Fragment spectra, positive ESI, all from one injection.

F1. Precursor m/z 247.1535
55.054 4 C4H7+
59.049 2
81.070 3
83.049 3
85.064 3
93.070 3
95.085 3
99.044 8 C5H7O2+
101.060 7 C5H9O2+
105.070 13 C8H9+
107.085 5 C8H11+
119.085 9 C9H11+
121.101 4
123.117 3
131.085 3
133.101 13 C10H13+
137.036 3
145.101 2
147.081 3
147.117 57 C11H15+
148.120 4
151.112 7 C10H15O+
157.101 8 C12H13+
165.127 21 C11H17O+
175.111 78 C12H15O+
176.115 5
183.138 2
187.111 4
193.122 100 C12H17O2+
194.125 7
199.132 2
205.084 4
207.099 5
211.132 19 C12H19O3+
212.137 2
229.142 9 C12H21O4+
Call: C12H23O5+; most likely C12H22O5 as [M+H]+. No structure assigned. Observed at 3.1 min.
Ranked candidates for C12H22O5 [M+H]+: 3-hydroxydodecanedioic acid, O=C(O)CCCCCCCCC(O)CC(=O)O (0.30); 6-hydroxydodecanedioic acid, O=C(O)CCCCCC(O)CCCCC(=O)O (0.08); 5-hydroxydodecanedioic acid, O=C(O)CCCCCCC(O)CCCC(=O)O (0.05); other (0.57)

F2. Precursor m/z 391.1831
111.080 1 C7H11O+
122.021 4 C4H5NNaO2+
123.042 1 C5H8NaO2+
136.112 1 C9H14N+
137.068 1 C5H10N2NaO+
137.081 1 C5H13O4+
139.075 1 C8H11O2+
149.023 4 C8H5O3+
163.084 2 C7H12N2NaO+
164.068 1 C7H11NNaO2+
165.063 1 C6H10N2NaO2+
181.058 1 C6H10N2NaO3+
183.074 2 C6H12N2NaO3+
205.119 13 C11H18NaO2+
206.123 1
209.053 1 C7H10N2NaO4+
235.105 1
240.135 1
249.109 3 C12H18NaO4+
251.100 1 C10H16N2NaO4+
252.107 2
258.146 1 C14H21NNaO2+
278.136 1 C13H21NNaO4+
284.125 1 C15H19NNaO3+
302.135 6 C15H21NNaO4+
303.168 1 C15H24N2NaO3+
304.150 1 C15H23NNaO4+
319.161 1
320.146 9 C15H23NNaO5+
321.149 1
349.172 2 C16H26N2NaO5+
373.172 6 C18H26N2NaO5+
374.175 1
391.183 100 C18H28N2NaO6+ precursor
Call: C18H28N2NaO6+; most likely C18H28N2O6 as [M+Na]+. No structure assigned. Observed at 3.1 min.

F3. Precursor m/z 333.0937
67.054 2
81.033 3
81.070 2
83.049 2
86.096 2
95.049 3 C6H7O+
109.064 2
111.044 2
121.065 9 C8H9O+
121.101 2
123.044 2
123.117 2
135.080 3
136.062 5
151.074 2
153.090 2
155.031 7 C5H8NaO4+
199.096 2
201.052 75 C10H10NaO3+
202.055 5
223.025 4
241.035 2
251.020 2
269.010 2
270.042 6
273.122 2
287.021 2
288.052 6
288.087 2
292.050 8
292.114 2
293.058 11
305.186 6
310.057 2
311.068 3
333.094 100 C15H18NaO7+ precursor
Call: C15H18NaO7+; most likely C15H18O7 as [M+Na]+. No structure assigned. Observed at 3.1 min.

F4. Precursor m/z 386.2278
69.070 14 C5H9+
90.055 7 C3H8NO2+
97.065 3
111.080 51 C7H11O+
112.076 3
114.091 3
115.086 26 C5H11N2O+
139.075 64 C8H11O2+
139.111 2
140.070 11 C7H10NO2+
141.066 7 C6H9N2O2+
142.086 34 C7H12NO2+
143.081 23 C6H11N2O2+
157.086 12 C8H13O3+
161.092 28 C6H13N2O3+
165.127 54 C11H17O+
166.130 3
167.106 5 C10H15O2+
181.122 12 C11H17O2+
186.076 3
187.071 5 C7H11N2O4+
209.117 8 C12H17O3+
210.148 5 C12H20NO2+
226.107 5 C11H16NO4+
229.118 3
238.143 57 C13H20NO3+
239.147 5
257.113 20 C11H17N2O5+
280.154 15 C15H22NO4+
298.164 100 C15H24NO5+
299.167 9
309.180 4 C16H25N2O4+
333.179 2
351.190 11 C18H27N2O5+
369.201 41 C18H29N2O6+
370.205 5
Call: Composition C18H32N3O6+; not identified further. Observed at 3.1 min.

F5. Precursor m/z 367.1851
55.055 1
57.070 2 C4H9+
69.070 2 C5H9+
72.081 2 C4H10N+
74.024 4 C2H4NO2+
83.049 2 C5H7O+
86.096 10 C5H12N+
108.044 5 C6H6NO+
110.060 1
112.076 3 C6H10NO+
118.086 1
130.086 8 C6H12NO2+
132.102 5 C6H14NO2+
136.039 29 C7H6NO2+
137.043 1
154.050 13 C7H8NO3+
168.138 2 C10H18NO+
173.128 1
303.169 3 C17H23N2O3+
321.180 15 C17H25N2O4+
322.183 2
325.106 1
343.116 1
349.175 41 C18H25N2O5+
350.178 4
367.185 100 C18H27N2O6+ precursor
Call: C18H27N2O6+; most likely C18H26N2O6 as [M+H]+. No structure assigned. Observed at 3.2 min.

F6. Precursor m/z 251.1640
59.049 38 C3H7O+
67.054 18 C5H7+
81.070 50 C6H9+
83.049 17 C5H7O+
93.070 22 C7H9+
95.049 19 C6H7O+
95.085 29 C7H11+
105.070 22 C8H9+
107.085 45 C8H11+
109.065 25 C7H9O+
109.101 42 C8H13+
119.085 25 C9H11+
121.101 35 C9H13+
123.080 34 C8H11O+
123.117 20 C9H15+
125.096 32 C8H13O+
131.085 22 C10H11+
133.101 29 C10H13+
135.080 30 C9H11O+
137.096 25 C9H13O+
145.101 36 C11H13+
147.116 20 C11H15+
149.096 27 C10H13O+
151.111 23 C10H15O+
163.111 20 C11H15O+
175.111 25 C12H15O+
177.091 17 C11H13O2+
187.148 23
191.070 23
191.106 18
205.158 37 C14H21O+
215.142 32 C15H19O+
233.079 18
233.153 83 C15H21O2+
234.148 21
251.164 100 C15H23O3+ precursor
Call: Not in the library, but it fragments like 1-methyl-4-(6-methylhept-5-en-2-yl)-2,3-dioxabicyclo[2.2.2]oct-5-ene (CC(C)=CCCC(C)C12C=CC(C)(CC1)OO2) offset by +13.9793 = +O -H2. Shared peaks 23, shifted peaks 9. Ion C15H23O3+, neutral C15H22O3. The formula is firmer than the structure. Observed at 3.3 min.

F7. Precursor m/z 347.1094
71.049 3
85.028 4
129.055 3
136.062 11
145.101 4
163.072 5 C8H12NaO2+
163.111 6 C11H15O+
169.047 22 C6H10NaO4+
177.088 2
181.077 3
201.052 100 C10H10NaO3+
202.055 7
242.078 2
347.109 99 C16H20NaO7+ precursor
Call: C16H20NaO7+; most likely C16H20O7 as [M+Na]+. No structure assigned. Observed at 3.4 min.

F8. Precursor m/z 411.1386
84.081 52 C5H10N+
163.072 9
195.098 6
218.044 41 C11H8NO4+
236.055 15 C11H10NO5+
250.070 27 C12H12NO5+
256.060 4
262.071 3
273.123 5 C15H17N2O3+
282.097 4
283.107 68 C16H15N2O3+
284.055 100 C15H10NO5+
284.104 6
285.058 10
301.081 5 C15H13N2O5+
301.117 26 C16H17N2O4+
302.065 11 C15H12NO6+
320.075 5 C15H14NO7+
329.075 20 C16H13N2O6+
330.060 88 C16H12NO7+
331.064 9
333.144 3
334.090 3
347.086 42 C16H15N2O7+
347.123 79 C17H19N2O6+
348.074 6
348.126 8
362.086 18 C17H16NO8+
365.096 6 C16H17N2O8+
365.134 3
375.154 26
376.157 4
379.110 21
379.149 49
380.113 3
380.153 6
Call: C18H23N2O9+ fits the precursor and fragments; [M+H]+ of C18H22N2O9. Structure not assigned. Observed at 3.4 min.

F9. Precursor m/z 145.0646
91.054 1
100.112 1
103.054 2 C8H7+
105.070 1
115.054 2 C9H7+
117.070 22 C9H9+
118.065 4
118.073 1
121.966 3
122.019 10
127.054 1
130.078 1
145.065 100 C10H9O+ precursor
Call: Composition C10H9O+; not identified further. Observed at 3.5 min.

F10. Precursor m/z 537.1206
165.052 1
209.042 1
333.057 6 C14H14NaO8+
351.068 2 C14H16NaO9+
383.092 1
505.094 47 C21H22NaO13+
506.097 5
519.110 28 C22H24NaO13+
520.114 3
537.120 100 C22H26NaO14+ precursor
Call: C22H26NaO14+; most likely C22H26O14 as [M+Na]+. No structure assigned. Observed at 3.5 min.

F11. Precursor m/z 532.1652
81.033 100 C5H5O+
82.037 3
85.028 5 C4H5O2+
87.007 2
95.013 3
109.028 30 C6H5O2+
111.044 3
127.039 42 C6H7O3+
137.023 5 C7H5O3+
139.039 10 C7H7O3+
141.054 4 C7H9O3+
155.034 74 C7H7O4+
156.037 3
157.049 9 C7H9O4+
311.075 14 C14H15O8+
437.107 4
465.102 9 C21H21O12+
Call: C22H30NO14+; most likely C22H26O14 as [M+NH4]+. No structure assigned. Observed at 3.5 min.

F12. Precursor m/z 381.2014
69.070 4 C5H9+
74.024 1
86.096 17 C5H12N+
97.065 2
108.044 4 C6H6NO+
110.060 1
130.086 2 C6H12NO2+
132.081 1
132.102 10 C6H14NO2+
136.039 25 C7H6NO2+
137.042 1
140.107 5 C8H14NO+
148.039 1
151.072 1
154.049 12 C7H8NO3+
165.088 1
182.154 2 C11H20NO+
219.065 1
261.075 3
263.055 1
279.133 2 C14H19N2O4+
289.190 1
305.065 2
317.185 3 C18H25N2O3+
335.196 18 C18H27N2O4+
336.199 2
341.135 1
363.190 41 C19H27N2O5+
364.194 5
381.201 100 C19H29N2O6+ precursor
Call: Formula only (level 4): C19H28N2O6, [M+H]+. Observed at 3.6 min.

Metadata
Species: Alternaria
Acquired on: Q Exactive
Method: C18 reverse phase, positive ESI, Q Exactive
Material: fungal culture extract
Extract: ethyl acetate
Time: 3 weeks
Study: Chemical and Genetic Fungal Diversity
Keywords: LCMS, ALTERNARIA
Accession: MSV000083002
